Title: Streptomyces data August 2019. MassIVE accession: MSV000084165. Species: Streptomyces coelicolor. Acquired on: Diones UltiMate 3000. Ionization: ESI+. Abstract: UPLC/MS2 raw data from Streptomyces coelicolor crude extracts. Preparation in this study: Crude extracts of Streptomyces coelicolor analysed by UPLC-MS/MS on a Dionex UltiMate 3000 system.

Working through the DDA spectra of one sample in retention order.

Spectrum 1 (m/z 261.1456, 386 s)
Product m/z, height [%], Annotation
84.045, 26, C4H6NO+
86.097, 100, C5H12N+
130.050, 21, C5H8NO3+
132.102, 78, C6H14NO2+
198.112, 20, 
244.117, 20, 
261.143, 4, precursor
Annotation: [M+H]+ of gamma-Glutamylleucine (C11H20N2O5); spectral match. CC(C)CC(N=C(O)CCC(N)C(=O)O)C(=O)O No standard was run, so an isomer is possible.

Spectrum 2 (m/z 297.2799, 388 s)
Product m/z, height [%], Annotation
55.055, 16, C4H7+
57.071, 82, C4H9+
67.055, 11, C5H7+
69.071, 82, C5H9+
71.086, 50, C5H11+
79.991, 10, 
81.071, 70, C6H9+
83.086, 73, C6H11+
85.102, 25, C6H13+
93.071, 18, C7H9+
95.086, 53, C7H11+
97.066, 17, C6H9O+
97.102, 100, C7H13+
107.086, 48, C8H11+
109.102, 52, C8H13+
111.117, 17, C8H15+
121.102, 80, C9H13+
123.117, 18, C9H15+
125.096, 15, C8H13O+
135.117, 65, C10H15+
149.133, 67, C11H17+
163.148, 23, C12H19+
167.143, 15, 
177.163, 38, 
215.060, 11, 
225.043, 10, 
247.242, 91, 
265.253, 24, 
267.000, 13, 
281.051, 47, 
283.031, 60, 
Annotation: Composition C19H37O2+; not identified further. (p = 1.00)

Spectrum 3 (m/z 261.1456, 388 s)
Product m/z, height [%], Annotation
84.045, 28, C4H6NO+
86.097, 100, C5H12N+
130.050, 18, C5H8NO3+
132.102, 73, C6H14NO2+
198.113, 23, C10H16NO3+ (loss of CH5NO2)
244.118, 19, 
261.146, 9, precursor
Annotation: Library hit: gamma-Glutamylleucine; C11H20N2O5; [M+H]+; CC(C)CC(N=C(O)CCC(N)C(=O)O)C(=O)O. Regioisomers cannot be ruled out by MS2.

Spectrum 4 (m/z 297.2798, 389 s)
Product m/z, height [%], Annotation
55.055, 21, C4H7+
57.071, 83, C4H9+
67.055, 14, C5H7+
69.071, 76, C5H9+
71.086, 57, C5H11+
81.071, 63, C6H9+
83.086, 95, C6H11+
85.102, 41, C6H13+
91.058, 14, 
93.071, 13, C7H9+
95.086, 82, C7H11+
97.065, 22, C6H9O+
97.102, 100, C7H13+
108.146, 11, 
109.102, 48, C8H13+
111.081, 25, C7H11O+
111.117, 53, C8H15+
121.101, 77, C9H13+
123.117, 15, C9H15+
125.096, 34, 
135.117, 96, C10H15+
139.112, 19, C9H15O+
149.133, 54, C11H17+
153.128, 12, C10H17O+
163.149, 24, C12H19+
177.165, 10, 
191.181, 12, 
222.266, 11, 
247.242, 92, 
265.252, 14, 
281.053, 25, 
283.031, 77, 
Annotation: Composition C19H37O2+; not identified further. (p = 1.00)

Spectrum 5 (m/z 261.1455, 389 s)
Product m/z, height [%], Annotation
84.045, 25, C4H6NO+
86.097, 100, C5H12N+
130.050, 16, C5H8NO3+
132.102, 59, C6H14NO2+
198.112, 18, 
244.118, 18, 
261.145, 4, precursor
Annotation: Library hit: gamma-Glutamylleucine; C11H20N2O5; [M+H]+; CC(C)CC(N=C(O)CCC(N)C(=O)O)C(=O)O. Isomers are not excluded.

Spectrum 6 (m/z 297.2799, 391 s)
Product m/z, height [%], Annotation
54.931, 9, 
55.055, 21, C4H7+
57.071, 61, C4H9+
65.040, 11, 
67.055, 17, C5H7+
69.071, 92, C5H9+
71.087, 46, C5H11+
81.071, 82, C6H9+
83.086, 90, C6H11+
84.960, 12, 
85.102, 16, C6H13+
95.086, 100, C7H11+
97.066, 43, C6H9O+
97.102, 96, C7H13+
107.087, 25, C8H11+
109.102, 47, C8H13+
111.081, 22, C7H11O+
111.118, 17, C8H15+
121.102, 73, C9H13+
123.118, 15, C9H15+
125.097, 13, C8H13O+
135.117, 86, C10H15+
139.112, 18, C9H15O+
149.133, 46, C11H17+
163.149, 53, C12H19+
177.164, 17, 
240.890, 12, 
247.242, 80, 
248.180, 12, 
259.926, 11, 
265.253, 47, C18H33O+ (loss of CH4O)
281.052, 54, 
283.030, 82, 
Annotation: Composition C19H37O2+; not identified further. Class: Fatty Acyls. (p = 1.00)

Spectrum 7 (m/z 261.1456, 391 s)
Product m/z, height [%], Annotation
84.045, 25, C4H6NO+
86.097, 100, C5H12N+
130.050, 19, C5H8NO3+
132.102, 77, C6H14NO2+
198.112, 25, 
237.908, 7, 
244.118, 18, 
Annotation: [M+H]+ of gamma-Glutamylleucine (C11H20N2O5); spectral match. CC(C)CC(N=C(O)CCC(N)C(=O)O)C(=O)O Isomers are not excluded.

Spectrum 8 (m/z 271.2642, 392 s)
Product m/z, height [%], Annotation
55.055, 11, C4H7+
57.071, 49, C4H9+
59.050, 4, C3H7O+
67.055, 4, C5H7+
69.071, 20, C5H9+
71.050, 4, C4H7O+
71.086, 31, C5H11+
73.066, 5, C4H9O+
81.071, 7, C6H9+
83.086, 16, C6H11+
85.102, 17, C6H13+
89.060, 5, 
95.086, 9, C7H11+
97.065, 6, C6H9O+
97.102, 13, C7H13+
103.076, 35, C5H11O2+
107.086, 3, C8H11+
109.102, 5, C8H13+
111.081, 5, C7H11O+
111.117, 4, C8H15+
115.076, 3, C6H11O2+
117.091, 22, C6H13O2+
121.102, 5, C9H13+
125.096, 4, C8H13O+
131.106, 6, C7H15O2+
135.117, 6, C10H15+
139.112, 4, C9H15O+
145.122, 4, C8H17O2+
149.133, 3, C11H17+
153.128, 3, 
271.263, 100, precursor
Annotation: C17H35O2+; most likely C17H34O2 as [M+H]+. No structure assigned. (p = 0.99).
Ranked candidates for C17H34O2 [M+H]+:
Methyl hexadecanoate, CCCCCCCCCCCCCCCC(=O)OC: 0.38
something else: 0.62

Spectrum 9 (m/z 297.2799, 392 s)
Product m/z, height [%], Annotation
55.055, 43, C4H7+
57.071, 70, C4H9+
67.055, 21, C5H7+
69.071, 93, C5H9+
71.087, 51, C5H11+
81.071, 49, C6H9+
83.086, 66, C6H11+
85.102, 23, C6H13+
93.071, 11, C7H9+
95.086, 92, C7H11+
97.066, 51, C6H9O+
97.102, 98, C7H13+
107.086, 24, C8H11+
109.102, 25, C8H13+
110.854, 11, 
111.117, 59, C8H15+
121.101, 77, C9H13+
123.117, 20, C9H15+
125.097, 16, C8H13O+
135.117, 100, C10H15+
139.112, 27, C9H15O+
149.133, 54, C11H17+
163.148, 21, C12H19+
177.164, 16, 
191.180, 15, 
225.043, 14, 
247.242, 98, 
265.253, 19, 
266.856, 12, 
281.052, 69, 
283.031, 58, 
Annotation: Composition C19H37O2+; not identified further. Class: Fatty Acyls. (p = 1.00)

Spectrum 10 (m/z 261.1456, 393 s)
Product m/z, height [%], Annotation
84.045, 23, C4H6NO+
86.097, 100, C5H12N+
130.050, 8, C5H8NO3+
132.102, 69, C6H14NO2+
198.113, 18, 
237.909, 6, 
244.120, 15, C11H18NO5+ (loss of NH3)
Annotation: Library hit: gamma-Glutamylleucine; C11H20N2O5; [M+H]+; CC(C)CC(N=C(O)CCC(N)C(=O)O)C(=O)O. Isomers are not excluded.

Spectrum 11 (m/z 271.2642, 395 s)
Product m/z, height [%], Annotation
55.055, 11, C4H7+
57.071, 55, C4H9+
59.050, 3, C3H7O+
69.071, 20, C5H9+
71.050, 4, C4H7O+
71.086, 29, C5H11+
73.066, 6, C4H9O+
81.071, 7, C6H9+
83.086, 18, C6H11+
85.102, 16, C6H13+
89.060, 6, 
93.070, 3, C7H9+
95.086, 9, C7H11+
97.065, 5, C6H9O+
97.102, 13, C7H13+
103.076, 38, C5H11O2+
107.086, 3, C8H11+
109.102, 4, C8H13+
111.081, 5, C7H11O+
111.117, 4, C8H15+
117.091, 20, C6H13O2+
121.102, 5, C9H13+
125.096, 5, C8H13O+
131.107, 7, C7H15O2+
135.117, 5, C10H15+
139.112, 4, C9H15O+
149.132, 4, C11H17+
153.127, 3, 
271.263, 100, precursor
Annotation: C17H35O2+; most likely C17H34O2 as [M+H]+. No structure assigned. Class: Fatty Acyls. (p = 0.99).
Ranked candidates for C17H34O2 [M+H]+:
Methyl hexadecanoate, CCCCCCCCCCCCCCCC(=O)OC: 0.38
something else: 0.62

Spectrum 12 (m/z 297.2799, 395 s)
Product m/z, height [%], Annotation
55.055, 18, C4H7+
57.071, 81, C4H9+
67.055, 20, C5H7+
69.071, 81, C5H9+
71.086, 43, C5H11+
72.079, 10, 
81.071, 66, C6H9+
83.086, 100, C6H11+
85.102, 20, C6H13+
85.927, 9, 
91.058, 10, 
93.070, 14, C7H9+
95.086, 70, C7H11+
97.065, 21, C6H9O+
97.102, 70, C7H13+
107.086, 38, C8H11+
109.102, 62, C8H13+
111.081, 18, C7H11O+
111.117, 46, C8H15+
121.101, 63, C9H13+
122.858, 10, 
123.118, 17, C9H15+
125.097, 13, C8H13O+
135.096, 9, 
135.117, 69, 
137.132, 12, 
139.112, 15, C9H15O+
149.133, 42, C11H17+
163.148, 39, C12H19+
177.165, 15, 
191.180, 24, 
232.931, 10, 
247.242, 76, 
265.254, 17, C18H33O+ (loss of CH4O)
281.051, 56, 
283.031, 63, 
Annotation: Composition C19H37O2+; not identified further. Class: Fatty Acyls. (p = 1.00)
